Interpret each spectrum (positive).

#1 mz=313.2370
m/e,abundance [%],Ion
109.1014,100,C8H13+
123.1169,36,C9H15+ loss of C9H18O4
95.0859,36,C7H11+
231.2105,24,C17H27+ loss of CH6O4
83.0861,22,C6H11+
149.1324,21,C11H17+ loss of C7H16O4
107.0858,20,C8H11+
121.1013,19,
135.1168,19,C10H15+ loss of C8H18O4
151.1480,18,C11H19+ loss of C7H14O4
143.1066,18,
81.0704,16,C6H9+
137.1324,16,C10H17+ loss of C8H16O4
125.0961,16,C8H13O+ loss of C10H20O3
115.0755,14,
191.1792,13,C14H23+ loss of C4H10O4
295.2263,13,
127.1118,11,
111.1170,10,C8H15+
171.1016,10,
97.1015,9,C7H13+
277.2158,9,C18H29O2+ loss of 2 H2O
97.0652,9,C6H9O+
85.0653,8,
249.2210,8,C17H29O+ loss of CH2O2 + H2O
123.0806,8,
267.2315,7,
119.0856,6,C9H11+ loss of C9H22O4
175.1480,6,
161.1324,6,C12H17+ loss of C6H16O4
133.1011,5,C10H13+ loss of C8H20O4
139.1116,5,
207.2106,5,C15H27+ loss of C3H6O4
93.0703,5,C7H9+
147.1167,5,C11H15+ loss of C7H18O4
137.0960,5,
Interpretation: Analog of Nephrosteranic acid (CCCCCCCCCCCC1OC(=O)C(C)C1C(=O)O); mass difference +14.0157, +CH2. Likely C18H32O4, observed as [M+H]+. The formula is firmer than the structure. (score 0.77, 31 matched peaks). Retention 576 s.

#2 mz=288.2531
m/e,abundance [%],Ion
106.0866,100,C4H12NO2+ loss of C12H22O
88.0762,52,C4H10NO+
227.2004,25,C14H27O2+ loss of C2H7NO
288.2529,14,C16H34NO3+ (precursor)
270.2426,4,C16H32NO2+ loss of H2O
Interpretation: [M+H]+ of C16H33NO3: Lauryl diethanolamide, CCCCCCCCCCCC(=O)N(CCO)CCO, or an isomer much like it. Class: Fatty Acyls. (p = 0.99). Retention 586 s.
Possible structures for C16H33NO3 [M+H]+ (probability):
  Lauryl diethanolamide, CCCCCCCCCCCC(=O)N(CCO)CCO: 0.16
  not listed: 0.84

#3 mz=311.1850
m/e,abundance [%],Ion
209.1170,100,C12H17O3+ loss of C5H10O2
237.1118,79,C13H17O4+ loss of C4H10O
109.1014,36,C8H13+
149.1324,34,C11H17+ loss of C6H10O5
123.1169,23,C9H15+ loss of C8H12O5
95.0859,22,C7H11+
107.0858,22,C8H11+
121.1012,20,
125.0961,18,C8H13O+ loss of C9H14O4
123.0806,15,
255.1223,15,C13H19O5+ loss of C4H8
83.0860,13,C6H11+
275.2002,12,
119.0856,12,C9H11+ loss of C8H16O5
81.0704,12,C6H9+
135.1168,12,C10H15+ loss of C7H12O5
293.2110,11,
189.1637,10,C14H21+ loss of C3H6O5
97.0652,10,C6H9O+
153.0546,9,C8H9O3+ loss of C9H18O2
111.0443,9,C6H7O2+
266.1832,9,
133.1011,9,C10H13+ loss of C7H14O5
293.1745,9,C17H25O4+ loss of H2O
111.0807,8,C7H11O+
137.0960,8,
143.1065,8,C8H15O2+ loss of C9H12O3
147.1166,7,C11H15+ loss of C6H12O5
93.0704,7,C7H9+
91.0547,7,C7H7+
311.1848,7,C17H27O5+ (precursor)
159.1168,7,C12H15+ loss of C5H12O5
205.1949,7,C15H25+ loss of C2H2O5
85.0653,6,C5H9O+
109.0651,6,C7H9O+
191.1063,6,C12H15O2+ loss of C5H12O3
Interpretation: Composition C17H27O5+; not identified further. (p = 0.94). Retention 567 s.

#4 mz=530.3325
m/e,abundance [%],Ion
241.1951,100,C18H25+
161.1325,95,C12H17+
259.2056,95,C18H27O+
175.1482,71,C13H19+
133.1013,65,C10H13+
147.1169,65,C11H15+
119.0857,64,C9H11+
121.1014,59,
105.0703,56,C8H9+
95.0860,56,C7H11+
81.0705,51,C6H9+
159.1169,50,C12H15+
93.0704,49,C7H9+
171.1168,49,C13H15+
135.1169,44,C10H15+
91.0547,43,C7H7+
107.0859,40,C8H11+
109.1015,40,C8H13+
173.1326,39,C13H17+
149.1326,37,C11H17+
131.0857,35,C10H11+
145.1012,34,C11H13+
185.1326,33,C14H17+
79.0549,30,C6H7+
199.1482,27,C15H19+
163.1482,25,C12H19+
117.0701,25,C9H9+
351.2530,24,C21H35O4+ loss of C6H13NO5
157.1012,23,C12H13+
231.2105,18,C17H27+
149.0962,17,C10H13O+
129.0699,16,C10H9+
213.1639,16,C16H21+
163.1117,15,C11H15O+
123.1170,14,C9H15+
143.0855,14,C11H11+
Interpretation: Likely formula C27H44O9 ([M+NH4]+, ion C27H48NO9+). (p = 0.97). Retention 585 s.

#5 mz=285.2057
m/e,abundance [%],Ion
249.1847,100,C16H25O2+ loss of 2 H2O
221.1898,73,C15H25O+ loss of CH2O2 + H2O
95.0859,43,C7H11+ loss of C9H18O4
203.1793,43,C15H23+ loss of CH6O4
285.2044,42,C16H29O4+ (precursor)
109.1014,39,C8H13+ loss of C8H16O4
121.1013,28,
137.0961,27,
81.0704,25,C6H9+
133.1012,25,C10H13+ loss of C6H16O4
97.1016,23,C7H13+ loss of C9H16O4
151.1117,22,C10H15O+ loss of C6H14O3
107.0858,21,C8H11+ loss of C8H18O4
213.1636,20,C16H21+ loss of H8O4
135.1168,20,C10H15+ loss of C6H14O4
231.1742,20,C16H23O+ loss of 3 H2O
119.0857,20,C9H11+ loss of C7H18O4
147.1167,20,C11H15+ loss of C5H14O4
267.1964,19,C16H27O3+ loss of H2O
123.1170,19,C9H15+ loss of C7H14O4
93.0703,18,C7H9+ loss of C9H20O4
111.1170,18,C8H15+ loss of C8H14O4
83.0861,18,C6H11+
123.0806,16,
111.0807,15,C7H11O+ loss of C9H18O3
97.0652,15,C6H9O+ loss of C10H20O3
239.2002,14,C15H27O2+ loss of CH2O2
149.1325,14,C11H17+ loss of C5H12O4
155.1065,14,C9H15O2+ loss of C7H14O2
165.1274,11,C11H17O+ loss of C5H12O3
161.1323,11,
113.0963,10,C7H13O+ loss of C9H16O3
105.0702,10,C8H9+ loss of C8H20O4
125.0962,9,C8H13O+ loss of C8H16O3
163.1481,9,C12H19+ loss of C4H10O4
229.0854,9,
Interpretation: Composition C16H29O4+; not identified further. (p = 1.00). Retention 568 s.

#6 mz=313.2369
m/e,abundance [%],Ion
109.1014,100,C8H13+
95.0860,41,C7H11+
123.1169,39,C9H15+ loss of C9H18O4
121.1013,27,
83.0861,24,C6H11+
135.1169,24,C10H15+ loss of C8H18O4
231.2106,23,C17H27+ loss of CH6O4
107.0858,23,C8H11+
149.1325,23,C11H17+ loss of C7H16O4
81.0704,20,C6H9+
277.2160,19,C18H29O2+ loss of 2 H2O
151.1481,19,C11H19+ loss of C7H14O4
295.2263,18,C18H31O3+ loss of H2O
125.0962,17,C8H13O+ loss of C10H20O3
123.0806,16,
137.1324,15,C10H17+ loss of C8H16O4
143.1066,14,
115.0755,14,
111.1171,12,C8H15+
191.1793,12,C14H23+ loss of C4H10O4
97.0652,12,C6H9O+
127.1118,12,
249.2211,11,C17H29O+ loss of CH2O2 + H2O
85.0653,11,
97.1016,11,C7H13+
119.0857,10,C9H11+ loss of C9H22O4
171.1016,9,
161.1325,9,C12H17+ loss of C6H16O4
267.2312,9,
93.0704,9,C7H9+
133.1012,8,C10H13+ loss of C8H20O4
147.1168,8,C11H15+ loss of C7H18O4
175.1481,8,
101.0600,8,
137.0962,7,
139.1118,7,
Interpretation: Level 3: related to the [M+H]+ ion of Nephrosteranic acid, CCCCCCCCCCCC1OC(=O)C(C)C1C(=O)O, with +CH2 (+14.0157 Da). That gives C18H32O4 ([M+H]+). The formula is firmer than the structure. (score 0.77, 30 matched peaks). Retention 582 s.

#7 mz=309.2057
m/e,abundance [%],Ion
123.0806,100,
121.1013,62,
251.1639,41,C15H23O3+ loss of C3H6O
109.1015,35,C8H13+
111.0807,31,C7H11O+ loss of C11H18O3
95.0860,29,C7H11+
149.0233,29,C8H5O3+ loss of C10H24O
163.1116,26,C11H15O+ loss of C7H14O3
159.1167,24,C12H15+ loss of C6H14O4
113.0600,23,C6H9O2+ loss of C12H20O2
107.0858,22,C8H11+
147.1167,20,C11H15+ loss of C7H14O4
119.0857,20,C9H11+ loss of C9H18O4
123.1169,19,C9H15+ loss of C9H14O4
187.1480,18,C14H19+ loss of C4H10O4
133.1012,18,C10H13+ loss of C8H16O4
125.0962,17,C8H13O+ loss of C10H16O3
139.1117,17,C9H15O+ loss of C9H14O3
81.0704,17,C6H9+
93.0703,16,C7H9+
135.1168,15,C10H15+ loss of C8H14O4
137.0960,15,
83.0861,14,C6H11+
97.0652,14,C6H9O+
145.1011,14,C11H13+ loss of C7H16O4
291.1955,12,C18H27O3+ loss of H2O
109.0651,11,C7H9O+
153.0910,11,C9H13O2+ loss of C9H16O2
149.1324,10,C11H17+ loss of C7H12O4
193.1223,10,C12H17O2+ loss of C6H12O2
85.0653,10,C5H9O+
161.1324,9,C12H17+ loss of C6H12O4
175.1118,9,C12H15O+ loss of C6H14O3
273.1849,9,C18H25O2+ loss of 2 H2O
215.1432,8,C15H19O+ loss of C3H10O3
291.2317,8,
Interpretation: Composition C18H29O4+; not identified further. (p = 0.98). Retention 587 s.

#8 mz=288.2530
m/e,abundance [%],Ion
106.0865,100,C4H12NO2+ loss of C12H22O
88.0762,53,C4H10NO+
227.2003,26,C14H27O2+ loss of C2H7NO
288.2529,14,C16H34NO3+ (precursor)
Interpretation: [M+H]+ of C16H33NO3: Lauryl diethanolamide, CCCCCCCCCCCC(=O)N(CCO)CCO, or an isomer much like it. (p = 0.99). Retention 579 s.
Possible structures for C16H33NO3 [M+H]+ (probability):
  Lauryl diethanolamide, CCCCCCCCCCCC(=O)N(CCO)CCO: 0.16
  not listed: 0.84

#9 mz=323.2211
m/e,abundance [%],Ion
95.0860,100,C7H11+
123.0806,99,
109.1014,78,C8H13+
323.2198,76,C19H31O4+ (precursor)
121.1013,71,
149.0233,61,
305.2112,53,C19H29O3+ loss of H2O
137.0961,51,
113.0963,51,C7H13O+
107.0858,50,C8H11+
287.2009,48,C19H27O2+ loss of 2 H2O
81.0705,42,C6H9+
133.1012,39,C10H13+ loss of C9H18O4
119.0858,38,C9H11+
123.1170,37,C9H15+
109.0650,33,C7H9O+
147.1170,32,C11H15+ loss of C8H16O4
97.0653,32,C6H9O+
93.0704,29,C7H9+
135.1169,29,C10H15+ loss of C9H16O4
159.1170,27,C12H15+ loss of C7H16O4
111.0808,24,C7H11O+
139.0754,23,C8H11O2+ loss of C11H20O2
149.1325,23,C11H17+ loss of C8H14O4
161.1325,22,C12H17+ loss of C7H14O4
113.0601,21,
85.0653,21,C5H9O+
187.1481,21,C14H19+ loss of C5H12O4
179.1070,20,C11H15O2+ loss of C8H16O2
149.0960,19,C10H13O+ loss of C9H18O3
125.0961,19,C8H13O+ loss of C11H18O3
163.1113,19,C11H15O+ loss of C8H16O3
277.2166,19,C18H29O2+ loss of CH2O2
145.1011,19,C11H13+ loss of C8H18O4
135.0806,18,C9H11O+ loss of C10H20O3
83.0861,18,C6H11+
Interpretation: Level 3: related to the [M+H]+ ion of 6-Oxocativic acid, CC1=CC(=O)C2C(C)(C)CCCC2(C)C1CCC(C)CC(=O)O, with +O -CH2 (+1.9793 Da). Formula C19H30O4, [M+H]+. The link is tentative. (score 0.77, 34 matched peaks). Retention 574 s.

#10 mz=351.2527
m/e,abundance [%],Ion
123.0806,100,
351.2521,83,C21H35O4+ (precursor)
121.1014,74,
109.1015,70,C8H13+
95.0860,66,C7H11+
161.1325,57,C12H17+ loss of C9H18O4
107.0859,52,C8H11+
259.2056,52,
119.0858,52,C9H11+
137.0961,45,
333.2425,44,C21H33O3+ loss of H2O
147.1168,44,C11H15+
81.0705,43,C6H9+
133.1013,41,C10H13+
135.1169,40,C10H15+
241.1951,40,
175.1482,38,C13H19+ loss of C8H16O4
93.0703,37,C7H9+
123.1170,35,C9H15+
159.1170,35,C12H15+ loss of C9H20O4
105.0702,33,C8H9+
149.1324,30,C11H17+
173.1325,27,C13H17+ loss of C8H18O4
97.0652,26,C6H9O+
145.1011,25,C11H13+
111.0809,25,C7H11O+
149.0960,23,C10H13O+
91.0547,22,C7H7+
310.2348,21,
179.1069,21,C11H15O2+ loss of C10H20O2
79.0549,20,C6H7+
109.0652,20,C7H9O+
171.1167,20,
163.1120,20,C11H15O+ loss of C10H20O3
125.0963,20,C8H13O+
139.0755,19,C8H11O2+
Interpretation: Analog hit: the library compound | CC1=C(CCC(C)CC(=O)O)C2(C)CCCC(C)(C)C2C(=O)C1 | [M+H]+ | delta +30.0106 | +CH2O. Ion C21H35O4+, neutral C21H34O4. Treat the relationship as a lead only. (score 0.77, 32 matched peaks) Possibly an in-source product of scan 4. Retention 585 s.

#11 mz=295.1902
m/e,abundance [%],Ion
149.0232,100,C8H5O3+ loss of C9H22O
221.1170,95,C13H17O3+ loss of C4H10O
85.0289,69,C4H5O2+
109.1014,66,C8H13+ loss of C9H14O4
123.0806,50,
121.1013,43,
95.0859,41,C7H11+
107.0858,33,C8H11+ loss of C9H16O4
149.1324,33,C11H17+ loss of C6H10O4
175.1116,32,C12H15O+ loss of C5H12O3
193.1222,32,C12H17O2+ loss of C5H10O2
139.1116,30,C9H15O+ loss of C8H12O3
123.1169,29,C9H15+ loss of C8H12O4
83.0861,28,C6H11+
101.0237,28,C4H5O3+ loss of C13H22O
97.0652,28,C6H9O+ loss of C11H18O3
295.1903,25,C17H27O4+ (precursor)
133.1011,25,C10H13+ loss of C7H14O4
277.2161,23,
81.0705,21,C6H9+
119.0857,21,C9H11+ loss of C8H16O4
135.1168,20,C10H15+ loss of C7H12O4
239.1275,20,C13H19O4+ loss of C4H8
125.0961,19,C8H13O+ loss of C9H14O3
137.0960,19,
111.0807,18,C7H11O+ loss of C10H16O3
93.0703,15,C7H9+
97.1016,15,C7H13+ loss of C10H14O4
161.0960,15,C11H13O+ loss of C6H14O3
203.1067,14,
147.1167,14,C11H15+ loss of C6H12O4
277.1800,14,C17H25O3+ loss of H2O
179.1064,14,C11H15O2+ loss of C6H12O2
109.0650,13,C7H9O+ loss of C10H18O3
161.1324,12,C12H17+ loss of C5H10O4
151.1115,12,C10H15O+ loss of C7H12O3
Interpretation: Composition C17H27O4+; not identified further. (p = 0.99). Retention 576 s.

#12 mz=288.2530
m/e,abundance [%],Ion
106.0865,100,C4H12NO2+ loss of C12H22O
88.0761,54,C4H10NO+
227.2003,26,C14H27O2+ loss of C2H7NO
288.2528,14,C16H34NO3+ (precursor)
270.2423,4,C16H32NO2+ loss of H2O
Interpretation: [M+H]+ of C16H33NO3: Lauryl diethanolamide, CCCCCCCCCCCC(=O)N(CCO)CCO, or an isomer much like it. Class: Fatty Acyls. (p = 0.99). Retention 574 s.
Possible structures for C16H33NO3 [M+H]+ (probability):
  Lauryl diethanolamide, CCCCCCCCCCCC(=O)N(CCO)CCO: 0.16
  not listed: 0.84

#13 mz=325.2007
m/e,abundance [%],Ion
209.1171,100,C12H17O3+ loss of C6H12O2
237.1119,70,C13H17O4+ loss of C5H12O
109.1014,59,C8H13+
121.1013,53,
95.0860,50,C7H11+
123.0806,37,
307.1899,35,
123.1170,35,C9H15+
107.0859,35,C8H11+
135.1169,34,C10H15+ loss of C8H14O5
81.0705,31,C6H9+
265.1796,28,C16H25O3+ loss of C2H4O2
149.1325,27,C11H17+ loss of C7H12O5
279.1953,24,C17H27O3+ loss of CH2O2
93.0703,24,C7H9+
289.2158,24,
163.1116,21,C11H15O+ loss of C7H14O4
83.0861,19,C6H11+
111.0444,19,C6H7O2+
125.0962,19,C8H13O+
325.2019,18,C18H29O5+ (precursor)
137.0961,18,
119.0857,18,C9H11+
97.0652,17,C6H9O+
97.1016,17,C7H13+
293.1744,16,C17H25O4+ loss of CH4O
133.1012,16,C10H13+ loss of C8H16O5
307.2263,16,
111.0807,16,C7H11O+
279.2311,16,
159.1168,15,C12H15+ loss of C6H14O5
147.1168,15,C11H15+ loss of C7H14O5
109.0650,15,C7H9O+
215.1792,15,C16H23+ loss of C2H6O5
79.0548,14,C6H7+
127.0754,14,C7H11O2+ loss of C11H18O3
Interpretation: Ion formula probably C18H29O5+. (p = 0.79). Retention 580 s.

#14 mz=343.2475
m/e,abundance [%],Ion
109.1014,100,C8H13+
279.2316,68,C18H31O2+ loss of CH2O2 + H2O
95.0860,58,C7H11+
123.1169,53,C9H15+
97.1016,53,C7H13+
121.1013,45,
125.0962,41,C8H13O+
83.0861,40,C6H11+
107.0858,38,C8H11+
143.1066,36,C8H15O2+
111.0443,33,C6H7O2+
81.0704,33,C6H9+
149.1324,32,C11H17+ loss of C8H18O5
289.2164,31,C19H29O2+ loss of 3 H2O
233.2263,27,C17H29+ loss of C2H6O5
261.2214,27,C18H29O+ loss of CH6O4
135.1168,26,C10H15+
163.1479,25,C12H19+ loss of C7H16O5
171.1018,24,C9H15O3+ loss of C10H20O2
251.2369,24,C17H31O+ loss of C2H4O4
111.1171,23,C8H15+
137.1325,23,C10H17+
240.2321,22,
307.2268,21,C19H31O3+ loss of 2 H2O
127.0754,20,C7H11O2+
153.0910,20,C9H13O2+ loss of C10H22O3
137.0962,20,
151.1481,19,C11H19+ loss of C8H16O5
123.0807,18,
325.2368,17,
119.0857,16,C9H11+
177.1273,16,C12H17O+ loss of C7H18O4
133.1011,15,C10H13+
93.0703,15,C7H9+
193.1950,15,C14H25+ loss of C5H10O5
297.2425,15,C18H33O3+ loss of CH2O2
Interpretation: Likely formula C19H34O5 ([M+H]+, ion C19H35O5+). (p = 0.87). Retention 576 s.
Possible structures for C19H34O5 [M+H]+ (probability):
  2,2,14,14-tetramethyl-8-oxopentadecanedioic acid, CC(C)(CCCCCC(=O)CCCCCC(C)(C)C(=O)O)C(=O)O: 0.14
  not listed: 0.86

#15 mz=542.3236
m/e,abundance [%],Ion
184.0732,100,C5H15NO4P+
104.1073,60,C5H14NO+
86.0969,21,C5H12N+
124.9999,10,C2H6O4P+
542.3243,8,C28H49NO7P+ (precursor)
524.3134,4,C28H47NO6P+ loss of H2O
Interpretation: [M+H]+ of LPC 20:5, C28H48NO7P (rule-based lipid annotation). Retention 583 s.

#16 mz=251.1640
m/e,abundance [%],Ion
251.1635,100,C15H23O3+ (precursor)
195.1015,58,C11H15O3+ loss of C4H8
123.0806,27,
109.1015,23,C8H13+ loss of C7H10O3
95.0860,23,C7H11+ loss of C8H12O3
121.1013,16,
123.1170,16,C9H15+ loss of C6H8O3
107.0859,15,C8H11+ loss of C7H12O3
219.1377,15,
173.1324,14,C13H17+ loss of C2H6O3
139.0390,12,
210.1570,12,
81.0704,12,C6H9+ loss of C9H14O3
147.1168,11,C11H15+ loss of C4H8O3
159.1168,11,C12H15+ loss of C3H8O3
135.1168,10,C10H15+ loss of C5H8O3
119.0857,9,C9H11+ loss of C6H12O3
145.1010,9,C11H13+ loss of C4H10O3
233.1535,9,C15H21O2+ loss of H2O
191.1430,9,C13H19O+ loss of C2H4O2
93.0704,8,C7H9+ loss of C8H14O3
133.1010,8,C10H13+ loss of C5H10O3
187.1481,7,
83.0861,7,
109.0651,7,C7H9O+ loss of C8H14O2
149.1326,6,C11H17+ loss of C4H6O3
137.0961,6,
149.0961,5,C10H13O+ loss of C5H10O2
97.0652,5,C6H9O+ loss of C9H14O2
111.0807,5,C7H11O+ loss of C8H12O2
175.1479,5,C13H19+ loss of C2H4O3
95.0497,5,
175.1120,5,
233.1891,5,
105.0702,5,C8H9+ loss of C7H14O3
215.1790,5,
Interpretation: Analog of alpha-Cyperone (C=C(C)C1C=C2C(C)C(=O)CCC2(C)CC1); mass difference +31.9898, +O2. That gives C15H22O3 ([M+H]+). Suggests two more oxygens. The scaffold is a hypothesis. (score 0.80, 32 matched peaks). Retention 581 s.

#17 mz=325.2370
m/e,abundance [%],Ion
109.1015,100,C8H13+
95.0860,88,C7H11+
121.1014,78,
123.0806,68,
209.1171,64,C12H17O3+ loss of C7H16O
123.1170,57,C9H15+
107.0859,55,C8H11+
149.1325,54,C11H17+ loss of C8H16O4
135.1169,54,C10H15+ loss of C9H18O4
81.0705,53,C6H9+
237.1119,47,
289.2158,42,C19H29O2+ loss of 2 H2O
195.1379,42,C12H19O2+ loss of C7H14O2
93.0704,40,C7H9+
133.1011,32,C10H13+ loss of C9H20O4
125.0962,30,C8H13O+
137.0962,30,
307.1902,28,
83.0861,28,C6H11+
279.1956,27,C17H27O3+ loss of C2H6O
97.0652,26,C6H9O+
159.1168,25,C12H15+ loss of C7H18O4
147.1168,25,C11H15+ loss of C8H18O4
119.0857,25,C9H11+
111.0807,24,C7H11O+
97.1016,24,C7H13+
109.0651,24,C7H9O+
215.1796,23,C16H23+ loss of C3H10O4
307.2265,23,C19H31O3+ loss of H2O
139.0755,22,C8H11O2+ loss of C11H22O2
151.1481,22,C11H19+ loss of C8H14O4
163.1481,22,C12H19+ loss of C7H14O4
233.1900,21,C16H25O+ loss of C3H8O3
173.1326,21,C13H17+ loss of C6H16O4
111.0444,21,C6H7O2+
161.1326,21,C12H17+ loss of C7H16O4
Interpretation: Composition C19H33O4+; not identified further. (p = 1.00). Retention 584 s.

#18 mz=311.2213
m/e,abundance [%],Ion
209.1169,100,C12H17O3+ loss of C6H14O
237.1118,70,
109.1014,43,C8H13+
149.1324,37,C11H17+ loss of C7H14O4
123.1169,28,C9H15+ loss of C9H16O4
95.0859,25,C7H11+
107.0858,23,C8H11+
121.1013,22,
125.0961,21,C8H13O+ loss of C10H18O3
123.0805,17,
275.2002,16,C18H27O2+ loss of 2 H2O
135.1168,14,C10H15+ loss of C8H16O4
83.0860,14,C6H11+
91.0546,14,C7H7+
119.0857,14,C9H11+ loss of C9H20O4
255.1224,13,
81.0704,13,C6H9+
111.0443,12,C6H7O2+
293.2107,12,C18H29O3+ loss of H2O
133.1011,11,C10H13+ loss of C8H18O4
189.1637,11,C14H21+ loss of C4H10O4
97.0651,10,C6H9O+
111.0807,9,C7H11O+
137.0960,9,
153.0545,9,C8H9O3+ loss of C10H22O
93.0703,9,C7H9+
147.1167,9,C11H15+ loss of C7H16O4
85.0653,8,C5H9O+
143.1065,8,C8H15O2+ loss of C10H16O2
109.0651,8,C7H9O+
293.1746,8,
265.2159,7,C17H29O2+ loss of CH2O2
161.1322,7,C12H17+ loss of C6H14O4
311.2206,7,C18H31O4+ (precursor)
115.0755,7,C6H11O2+ loss of C12H20O2
191.1066,7,
Interpretation: Composition C18H31O4+; not identified further. (p = 0.99). Retention 570 s.

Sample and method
Source given for the study: environmental samples
Instrument: Q Exactive
Preparation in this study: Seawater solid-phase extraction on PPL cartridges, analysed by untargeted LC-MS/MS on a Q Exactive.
Material: coastal sea water DOM
Extract: PPL solid-phase extraction
Study: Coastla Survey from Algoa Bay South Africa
